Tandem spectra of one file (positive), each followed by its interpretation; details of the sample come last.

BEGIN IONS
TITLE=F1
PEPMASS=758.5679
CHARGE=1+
125.002 10
180.069 9
184.074 100 C5H15NO4P+
185.078 14
207.100 8
210.036 7
247.167 8
310.303 7
400.853 8
585.421 9
591.890 7
755.708 11
756.717 10
758.569 29 precursor
END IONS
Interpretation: phosphatidylcholine; PC 34:2; C42H80NO8P; [M+H]+. Sum composition; the individual chains are not resolved. Observed at 690 s.

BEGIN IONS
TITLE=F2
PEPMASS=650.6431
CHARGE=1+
250.255 41
264.270 92
265.274 17
268.274 22
282.278 32 C18H36NO+
284.300 31
294.315 17 C20H40N+
396.418 33 C26H54NO+
609.293 28
616.634 18
632.637 28 C42H82NO2+ (H2O lost)
634.638 21
648.611 30
650.642 100 precursor
END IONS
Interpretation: ceramide; Cer 42:1;O2; C42H83NO3; [M+H]+. Observed at 745 s.

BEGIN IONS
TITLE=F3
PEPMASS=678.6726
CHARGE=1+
248.237 19 C17H30N+
262.255 30
264.269 37 C18H34N+
280.262 30 C18H34NO+
282.280 32 C18H36NO+
284.294 19 C18H38NO+
311.145 20
312.324 19 C20H42NO+
378.417 23
394.397 18
660.667 28 C44H86NO2+ (H2O lost)
675.580 20
676.664 39
678.677 100 precursor
END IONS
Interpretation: Cer 44:1;O2, C44H87NO3, [M+H]+; ceramide by its class-specific fragments. Sum composition; the individual chains are not resolved. Observed at 764 s.

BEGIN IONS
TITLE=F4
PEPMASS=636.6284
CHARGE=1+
236.243 17
250.253 38 C17H32N+
264.267 15 C18H34N+
268.264 24 C17H34NO+
268.301 14
282.280 13 C18H36NO+
364.395 16 C25H50N+
382.420 12
618.617 19 C41H80NO2+ (H2O lost)
619.621 14
620.630 12
634.502 16
634.619 12
636.630 100 precursor
END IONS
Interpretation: Level 3: Cer 41:1;O2 | C41H81NO3 | [M+H]+. Observed at 800 s.

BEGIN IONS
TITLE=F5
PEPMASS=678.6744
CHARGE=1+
123.042 21
262.257 48
264.268 89 C18H34N+
282.280 60 C18H36NO+
283.287 17
286.277 28
298.273 18 C18H36NO2+
312.324 19
314.305 23 C19H40NO2+
660.670 27
661.672 18
662.671 28
676.667 45
678.675 100 precursor
END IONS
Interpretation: Level 3: Cer 18:1;O2/26:0 | C44H87NO3 | [M+H]+. Observed at 811 s.

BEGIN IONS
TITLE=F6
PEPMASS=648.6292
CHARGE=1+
95.087 37
250.250 18
262.254 30 C18H32N+
264.267 100 C18H34N+
265.271 25
282.279 53 C18H36NO+
368.390 19 C24H50NO+
369.392 21
396.420 25 C26H54NO+
630.622 18
632.635 62
645.546 27
646.538 17
648.634 41 precursor
END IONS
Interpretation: ceramide; Cer 42:2;O2; C42H81NO3; [M+H]+. Sum composition; the individual chains are not resolved. Observed at 816 s.

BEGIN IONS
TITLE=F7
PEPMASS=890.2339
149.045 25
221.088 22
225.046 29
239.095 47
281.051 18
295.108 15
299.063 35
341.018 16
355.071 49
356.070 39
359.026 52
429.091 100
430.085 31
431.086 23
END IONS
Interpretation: Not annotated. Observed at 819 s.

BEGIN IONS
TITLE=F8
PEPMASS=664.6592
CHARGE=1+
193.085 65
250.253 71 C17H32N+
252.282 41
262.258 40
264.268 94 C18H34N+
268.264 58 C17H34NO+
278.286 50
280.264 49 C18H34NO+
282.281 90
311.292 100
369.351 43
644.630 38
661.507 43
664.657 87 precursor
END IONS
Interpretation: Lipid: Cer 43:1;O2 (C43H85NO3, [M+H]+). Only the total of carbons and double bonds is known. Observed at 834 s.

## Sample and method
Instrument: maXis 4G
Study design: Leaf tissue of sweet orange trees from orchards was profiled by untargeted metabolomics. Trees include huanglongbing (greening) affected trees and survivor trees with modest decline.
Run details: run type: blank; method: maXis 4G LC-MS
Study: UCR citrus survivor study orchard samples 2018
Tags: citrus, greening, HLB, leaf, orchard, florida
